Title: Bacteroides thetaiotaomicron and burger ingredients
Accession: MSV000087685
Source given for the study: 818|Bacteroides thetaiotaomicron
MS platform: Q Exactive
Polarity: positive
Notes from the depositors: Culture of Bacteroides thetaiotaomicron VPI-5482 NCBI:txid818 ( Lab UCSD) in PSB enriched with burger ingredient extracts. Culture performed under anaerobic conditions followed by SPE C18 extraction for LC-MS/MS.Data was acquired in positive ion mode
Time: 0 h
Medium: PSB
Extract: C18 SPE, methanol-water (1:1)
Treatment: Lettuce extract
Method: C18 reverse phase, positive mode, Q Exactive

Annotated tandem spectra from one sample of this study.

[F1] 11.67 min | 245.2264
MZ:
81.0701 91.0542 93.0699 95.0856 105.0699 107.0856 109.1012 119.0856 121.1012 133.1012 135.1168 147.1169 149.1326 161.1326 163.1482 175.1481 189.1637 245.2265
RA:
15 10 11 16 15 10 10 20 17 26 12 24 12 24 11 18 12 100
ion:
[C6H9+] [C7H7+] [C7H9+] [C7H11+] [C8H9+] [C8H11+] [C8H13+] [C9H11+] [C9H13+] [C10H13+] [C10H15+] [C11H15+] [C11H17+] [C12H17+] [C12H19+] [C13H19+] [C14H21+] [precursor]
Interpretation: Formula only (level 4): ion C18H29+; adduct uncertain.

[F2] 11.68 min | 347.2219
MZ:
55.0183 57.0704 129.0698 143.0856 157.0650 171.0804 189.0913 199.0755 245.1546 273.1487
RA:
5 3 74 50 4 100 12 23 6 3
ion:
[C3H3O+] - [C10H9+] [C11H11+] [C11H9O+] [C12H11O+] [C12H13O2+] - [C16H21O2+] -
Interpretation: Ion C21H31O4+, likely [M+H]+ of C21H30O4; structure open.

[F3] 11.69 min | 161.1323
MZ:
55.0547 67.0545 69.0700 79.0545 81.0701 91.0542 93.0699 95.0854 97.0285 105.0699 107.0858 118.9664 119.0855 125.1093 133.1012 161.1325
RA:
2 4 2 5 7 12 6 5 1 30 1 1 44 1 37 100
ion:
[C4H7+] [C5H7+] [C5H9+] [C6H7+] [C6H9+] [C7H7+] [C7H9+] [C7H11+] - [C8H9+] - - [C9H11+] - [C10H13+] [precursor]
Interpretation: Composition C12H17+; not identified further.

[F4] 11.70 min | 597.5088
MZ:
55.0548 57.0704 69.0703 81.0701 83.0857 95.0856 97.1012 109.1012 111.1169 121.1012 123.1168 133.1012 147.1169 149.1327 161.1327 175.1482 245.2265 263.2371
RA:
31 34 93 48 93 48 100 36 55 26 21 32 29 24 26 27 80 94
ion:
[C4H7+] [C4H9+] [C5H9+] [C6H9+] [C6H11+] [C7H11+] [C7H13+] [C8H13+] [C8H15+] [C9H13+] [C9H15+] [C10H13+] [C11H15+] [C11H17+] [C12H17+] [C13H19+] [C18H29+] [C18H31O+]
Interpretation: Composition C36H69O6+; not identified further.

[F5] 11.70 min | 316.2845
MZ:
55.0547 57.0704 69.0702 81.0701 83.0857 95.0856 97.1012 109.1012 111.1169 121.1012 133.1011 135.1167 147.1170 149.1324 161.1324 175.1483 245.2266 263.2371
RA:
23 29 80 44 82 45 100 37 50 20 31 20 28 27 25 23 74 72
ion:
[C4H7+] [C4H9+] [C5H9+] [C6H9+] [C6H11+] [C7H11+] [C7H13+] [C8H13+] [C8H15+] [C9H13+] [C10H13+] [C10H15+] [C11H15+] [C11H17+] [C12H17+] - [C18H29+] [C18H31O+]
Interpretation: Composition C18H38NO3+; not identified further.
Candidates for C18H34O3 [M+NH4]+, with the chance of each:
  0.49 FA 18:1+1O, CCCCCCCCC1OC1CCCCCCCC(=O)O
  0.51 other

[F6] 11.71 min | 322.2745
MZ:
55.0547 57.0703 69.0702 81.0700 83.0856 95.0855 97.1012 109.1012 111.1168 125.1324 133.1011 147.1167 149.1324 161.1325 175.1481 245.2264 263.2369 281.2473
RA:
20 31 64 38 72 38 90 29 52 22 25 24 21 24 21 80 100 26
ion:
[C4H7+] [C4H9+] [C5H9+] [C6H9+] [C6H11+] [C7H11+] [C7H13+] [C8H13+] [C8H15+] [C9H17+] [C10H13+] [C11H15+] [C11H17+] [C12H17+] [C13H19+] [C18H29+] [C18H31O+] [C18H33O2+]
Interpretation: Composition C20H36NO2+; not identified further.

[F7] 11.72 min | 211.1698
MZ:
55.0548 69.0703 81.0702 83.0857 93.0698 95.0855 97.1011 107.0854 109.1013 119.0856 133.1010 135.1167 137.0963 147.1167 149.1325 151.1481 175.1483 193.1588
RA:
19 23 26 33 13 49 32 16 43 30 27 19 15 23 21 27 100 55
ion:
[C4H7+] [C5H9+] [C6H9+] [C6H11+] [C7H9+] [C7H11+] [C7H13+] [C8H11+] [C8H13+] - [C10H13+] [C10H15+] [C9H13O+] [C11H15+] [C11H17+] [C11H19+] [C13H19+] [C13H21O+]
Interpretation: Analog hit: 12-Hydroxy lauric acid | O=C(O)CCCCCCCCCCCO | [M+H-H2O]+ | delta +12.0000 | +C. That gives C13H23O2+. The link is tentative.

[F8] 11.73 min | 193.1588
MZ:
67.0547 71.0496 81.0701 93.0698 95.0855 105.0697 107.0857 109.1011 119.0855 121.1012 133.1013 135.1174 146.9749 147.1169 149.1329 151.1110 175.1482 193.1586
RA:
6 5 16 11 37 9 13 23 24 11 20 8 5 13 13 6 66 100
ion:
[C5H7+] [C4H7O+] [C6H9+] [C7H9+] [C7H11+] [C8H9+] [C8H11+] [C8H13+] [C9H11+] [C9H13+] [C10H13+] [C10H15+] - [C11H15+] [C11H17+] [C10H15O+] [C13H19+] [precursor]
Interpretation: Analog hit: 12-Hydroxy lauric acid | O=C(O)CCCCCCCCCCCO | [M+H-2H2O]+ | delta +12.0000 | +C. That gives C13H21O+. The formula is firmer than the structure.
